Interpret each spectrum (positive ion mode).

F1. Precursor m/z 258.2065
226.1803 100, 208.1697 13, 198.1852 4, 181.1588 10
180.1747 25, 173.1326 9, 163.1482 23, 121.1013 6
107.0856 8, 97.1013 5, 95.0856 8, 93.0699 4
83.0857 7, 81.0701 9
Main product ions: 226.1803 C13H24NO2+, 208.1697 C13H22NO+, 180.1747 C12H22N+, 163.1482 C12H19+. Ion formula C14H28NO3+; adduct and structure open. Retention 538 s.

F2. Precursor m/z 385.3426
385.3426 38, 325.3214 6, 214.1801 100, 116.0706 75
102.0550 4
Likely formula C22H44N2O3 ([M+H]+, ion C22H45N2O3+). Retention 538 s.

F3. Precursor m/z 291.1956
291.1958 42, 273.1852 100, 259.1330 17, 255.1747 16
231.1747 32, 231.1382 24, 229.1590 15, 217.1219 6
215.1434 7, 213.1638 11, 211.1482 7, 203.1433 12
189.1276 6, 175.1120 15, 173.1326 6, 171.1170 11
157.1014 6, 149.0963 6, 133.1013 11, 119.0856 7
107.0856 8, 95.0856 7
Likely formula C18H26O3 ([M+H]+, ion C18H27O3+). Retention 539 s.

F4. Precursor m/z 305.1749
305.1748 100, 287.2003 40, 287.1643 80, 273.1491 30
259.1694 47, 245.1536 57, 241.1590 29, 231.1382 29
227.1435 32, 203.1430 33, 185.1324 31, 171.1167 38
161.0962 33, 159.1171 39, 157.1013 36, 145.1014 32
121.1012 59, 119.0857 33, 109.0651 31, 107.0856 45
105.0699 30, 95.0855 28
Fragment formulas: 287.1643 C18H23O3+, 121.1012 C9H13+. Ion formula C18H25O4+; adduct and structure open. Retention 540 s.

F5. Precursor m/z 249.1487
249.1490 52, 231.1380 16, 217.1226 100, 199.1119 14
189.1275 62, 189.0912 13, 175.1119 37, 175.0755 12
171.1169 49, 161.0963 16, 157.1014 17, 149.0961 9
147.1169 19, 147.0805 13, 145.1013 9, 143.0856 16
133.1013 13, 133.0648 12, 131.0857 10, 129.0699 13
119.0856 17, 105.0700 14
Assigned ions: 217.1226 C14H17O2+, 189.1275 C13H17O+, 171.1169 C13H15+. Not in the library, but it fragments like a known compound (CC1C(=O)OC2C1CCC1(C)C(=O)C(=O)C(O)C(C)C21) offset by -31.9898 = -O2. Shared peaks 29, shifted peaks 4. Likely C15H20O3, observed as [M+H]+. Most simply two oxygens fewer, position undetermined. The scaffold is a hypothesis. Retention 542 s.

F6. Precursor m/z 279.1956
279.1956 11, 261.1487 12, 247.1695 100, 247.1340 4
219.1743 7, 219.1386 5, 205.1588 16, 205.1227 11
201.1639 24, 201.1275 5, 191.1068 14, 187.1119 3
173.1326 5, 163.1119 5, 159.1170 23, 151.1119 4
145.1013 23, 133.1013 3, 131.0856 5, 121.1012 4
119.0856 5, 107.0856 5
Ion formula C17H27O3+; adduct and structure open. Retention 543 s.

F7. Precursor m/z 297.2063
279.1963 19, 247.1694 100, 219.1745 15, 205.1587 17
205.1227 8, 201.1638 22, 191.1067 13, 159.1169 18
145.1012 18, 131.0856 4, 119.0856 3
Fragment formulas: 279.1963 C17H27O3+, 247.1694 C16H23O2+, 201.1638 C15H21+. Ion formula C17H29O4+; adduct and structure open. Retention 543 s.

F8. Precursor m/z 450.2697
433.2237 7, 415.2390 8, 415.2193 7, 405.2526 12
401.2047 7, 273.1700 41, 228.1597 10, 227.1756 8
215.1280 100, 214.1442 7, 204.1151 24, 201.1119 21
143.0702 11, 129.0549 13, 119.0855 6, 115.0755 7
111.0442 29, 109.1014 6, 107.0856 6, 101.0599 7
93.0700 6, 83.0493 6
Likely formula C21H36O9 ([M+NH4]+, ion C21H40NO9+). Retention 544 s.

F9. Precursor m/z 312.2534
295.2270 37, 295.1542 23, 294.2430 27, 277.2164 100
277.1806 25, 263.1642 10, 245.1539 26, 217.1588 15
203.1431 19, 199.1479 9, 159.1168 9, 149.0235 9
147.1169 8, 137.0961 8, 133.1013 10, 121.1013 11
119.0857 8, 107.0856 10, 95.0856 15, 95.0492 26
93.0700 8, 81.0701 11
Ion formula C18H34NO3+; adduct and structure open. Retention 545 s.

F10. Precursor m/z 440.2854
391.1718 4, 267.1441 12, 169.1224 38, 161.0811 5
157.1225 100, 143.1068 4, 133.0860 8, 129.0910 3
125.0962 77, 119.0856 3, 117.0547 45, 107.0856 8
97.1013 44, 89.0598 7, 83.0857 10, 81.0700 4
Fragment formulas: 267.1441 C11H23O7+, 169.1224 C10H17O2+, 157.1225 C9H17O2+, 125.0962 C8H13O+, 117.0547 C5H9O3+, 97.1013 C7H13+. Likely formula C20H38O9 ([M+NH4]+, ion C20H42NO9+). Retention 545 s.

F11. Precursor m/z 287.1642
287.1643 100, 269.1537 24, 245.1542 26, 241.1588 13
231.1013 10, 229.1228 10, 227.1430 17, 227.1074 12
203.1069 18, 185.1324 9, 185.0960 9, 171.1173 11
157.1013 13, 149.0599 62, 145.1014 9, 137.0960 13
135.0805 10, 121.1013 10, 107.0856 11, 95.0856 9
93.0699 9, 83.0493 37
Ion formula C18H23O3+; adduct and structure open. Retention 547 s.

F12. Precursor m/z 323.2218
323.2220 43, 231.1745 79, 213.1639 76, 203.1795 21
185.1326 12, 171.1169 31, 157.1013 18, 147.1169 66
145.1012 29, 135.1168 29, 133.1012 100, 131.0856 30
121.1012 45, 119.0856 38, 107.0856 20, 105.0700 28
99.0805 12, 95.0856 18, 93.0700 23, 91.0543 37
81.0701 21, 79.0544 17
Ion formula C19H31O4+; adduct and structure open. Retention 547 s.

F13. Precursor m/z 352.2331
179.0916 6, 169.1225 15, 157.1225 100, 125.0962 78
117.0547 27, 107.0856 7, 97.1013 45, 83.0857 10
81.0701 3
Main product ions: 169.1225 C10H17O2+, 157.1225 C9H17O2+, 125.0962 C8H13O+, 117.0547 C5H9O3+, 97.1013 C7H13+, 83.0857 C6H11+. Likely formula C16H30O7 ([M+NH4]+, ion C16H34NO7+). Retention 548 s.

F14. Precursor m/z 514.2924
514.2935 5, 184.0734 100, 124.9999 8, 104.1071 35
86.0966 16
LPC 18:5, C26H44NO7P, [M+H]+; lysophosphatidylcholine by its class-specific fragments. The chain is known only by its carbons and double bonds. Retention 549 s.

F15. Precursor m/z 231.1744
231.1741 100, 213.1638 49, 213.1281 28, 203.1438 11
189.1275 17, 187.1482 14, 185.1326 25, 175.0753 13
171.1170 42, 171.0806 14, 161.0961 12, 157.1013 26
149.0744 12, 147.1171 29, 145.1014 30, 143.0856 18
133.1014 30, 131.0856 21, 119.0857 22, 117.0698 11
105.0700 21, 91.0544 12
Fragments: 213.1638 C16H21+, 171.1170 C13H15+, 157.1013 C12H13+, 147.1171 C11H15+, 145.1014 C11H13+, 133.1014 C10H13+. Ion formula C16H23O+; adduct and structure open. Retention 549 s.

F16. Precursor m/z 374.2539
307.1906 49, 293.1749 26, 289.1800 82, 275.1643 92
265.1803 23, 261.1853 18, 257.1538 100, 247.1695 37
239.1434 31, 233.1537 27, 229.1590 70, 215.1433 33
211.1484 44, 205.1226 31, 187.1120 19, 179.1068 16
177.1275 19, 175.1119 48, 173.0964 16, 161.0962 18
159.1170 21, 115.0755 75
Likely formula C19H32O6 ([M+NH4]+, ion C19H36NO6+). Retention 550 s.

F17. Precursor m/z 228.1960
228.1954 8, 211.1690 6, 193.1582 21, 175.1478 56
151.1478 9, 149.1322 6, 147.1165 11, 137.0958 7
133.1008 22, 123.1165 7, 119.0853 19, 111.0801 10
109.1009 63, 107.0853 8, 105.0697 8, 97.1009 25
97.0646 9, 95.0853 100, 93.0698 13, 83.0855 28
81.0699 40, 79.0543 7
Ion formula C13H26NO2+; adduct and structure open. Likely class: Fatty Acyls. Retention 551 s.

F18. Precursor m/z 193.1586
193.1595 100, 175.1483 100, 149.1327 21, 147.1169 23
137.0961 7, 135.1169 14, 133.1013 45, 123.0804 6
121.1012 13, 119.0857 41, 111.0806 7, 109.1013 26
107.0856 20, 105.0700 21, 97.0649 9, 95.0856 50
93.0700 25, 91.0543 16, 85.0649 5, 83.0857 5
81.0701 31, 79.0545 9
Peaks explained: 175.1483 C13H19+, 133.1013 C10H13+, 95.0856 C7H11+. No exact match. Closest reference: FA 14:1 ([M+H-H2O]+ 209.1900), shifted by -16.0313 (-CH4). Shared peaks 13, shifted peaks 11. That gives C13H21O+. The formula is firmer than the structure. Co-elutes with F17, which gives this ion as a fragment: possibly formed in the source. Retention 552 s.

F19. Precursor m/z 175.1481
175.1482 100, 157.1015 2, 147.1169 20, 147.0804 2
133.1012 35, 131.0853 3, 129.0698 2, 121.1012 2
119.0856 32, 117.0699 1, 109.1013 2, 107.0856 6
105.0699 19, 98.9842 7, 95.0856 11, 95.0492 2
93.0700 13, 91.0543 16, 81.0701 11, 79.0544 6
Ion formula C13H19+; adduct and structure open. Retention 553 s.
Ranked candidates for C13H20O [M+H-H2O]+: 12% 2,5,5-trimethyl-1,3,6,7-tetrahydronaphthalen-2-ol, CC1(O)CC=C2C(=CCCC2(C)C)C1; 3% CC1=CC2=CC(O)CC(C)(C)C2CC1 (in silico); 85% not listed

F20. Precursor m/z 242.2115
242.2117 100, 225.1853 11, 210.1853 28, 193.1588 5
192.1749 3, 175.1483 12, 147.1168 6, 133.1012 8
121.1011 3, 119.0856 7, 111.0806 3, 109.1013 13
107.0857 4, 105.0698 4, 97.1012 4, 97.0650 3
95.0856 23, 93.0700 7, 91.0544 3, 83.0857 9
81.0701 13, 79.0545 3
Main product ions: 210.1853 C13H24NO+, 95.0856 C7H11+. Ion formula C14H28NO2+; adduct and structure open. Retention 553 s.

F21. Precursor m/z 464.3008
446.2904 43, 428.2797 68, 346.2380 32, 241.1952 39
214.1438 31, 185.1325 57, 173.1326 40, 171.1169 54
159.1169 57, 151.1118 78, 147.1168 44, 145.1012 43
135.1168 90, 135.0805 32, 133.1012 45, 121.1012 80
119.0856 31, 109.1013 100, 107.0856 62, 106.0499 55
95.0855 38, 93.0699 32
Ion formula C26H42NO6+; adduct and structure open. Retention 555 s.

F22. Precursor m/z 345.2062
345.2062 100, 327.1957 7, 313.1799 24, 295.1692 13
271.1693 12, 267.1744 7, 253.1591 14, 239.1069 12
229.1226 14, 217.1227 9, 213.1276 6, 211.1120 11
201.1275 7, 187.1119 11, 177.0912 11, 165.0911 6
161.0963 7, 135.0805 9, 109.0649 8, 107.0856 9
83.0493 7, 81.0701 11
Ion formula C21H29O4+; adduct and structure open. Retention 556 s.

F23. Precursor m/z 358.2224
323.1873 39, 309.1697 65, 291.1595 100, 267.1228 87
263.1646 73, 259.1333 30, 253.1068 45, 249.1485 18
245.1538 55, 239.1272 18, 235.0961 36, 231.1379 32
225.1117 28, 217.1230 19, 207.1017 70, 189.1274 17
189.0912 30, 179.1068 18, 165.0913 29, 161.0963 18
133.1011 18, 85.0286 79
Likely formula C18H28O6 ([M+NH4]+, ion C18H32NO6+). Retention 556 s.

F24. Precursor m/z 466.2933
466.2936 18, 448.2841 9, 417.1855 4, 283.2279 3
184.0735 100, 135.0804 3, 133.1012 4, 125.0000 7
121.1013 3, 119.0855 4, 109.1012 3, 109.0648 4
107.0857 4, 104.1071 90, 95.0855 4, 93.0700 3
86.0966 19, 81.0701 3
LPC 14:1, C22H44NO7P, [M+H]+; lysophosphatidylcholine by its class-specific fragments. Retention 557 s.

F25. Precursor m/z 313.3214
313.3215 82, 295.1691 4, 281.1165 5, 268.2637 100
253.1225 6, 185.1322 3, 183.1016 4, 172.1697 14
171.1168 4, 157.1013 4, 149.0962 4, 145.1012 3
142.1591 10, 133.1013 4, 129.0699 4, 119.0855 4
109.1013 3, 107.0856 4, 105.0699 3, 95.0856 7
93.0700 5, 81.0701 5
Assigned ions: 268.2637 C17H34NO+, 172.1697 C10H22NO+, 142.1591 C9H20N+. Likely formula C19H40N2O ([M+H]+, ion C19H41N2O+). Retention 558 s.

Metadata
Source given for the study: Ocean Environmental Samples
Instrument: Q Exactive
Study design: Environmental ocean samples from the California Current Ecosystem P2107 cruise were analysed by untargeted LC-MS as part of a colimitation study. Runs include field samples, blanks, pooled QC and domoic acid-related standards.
Sample: method: Q Exactive
Title: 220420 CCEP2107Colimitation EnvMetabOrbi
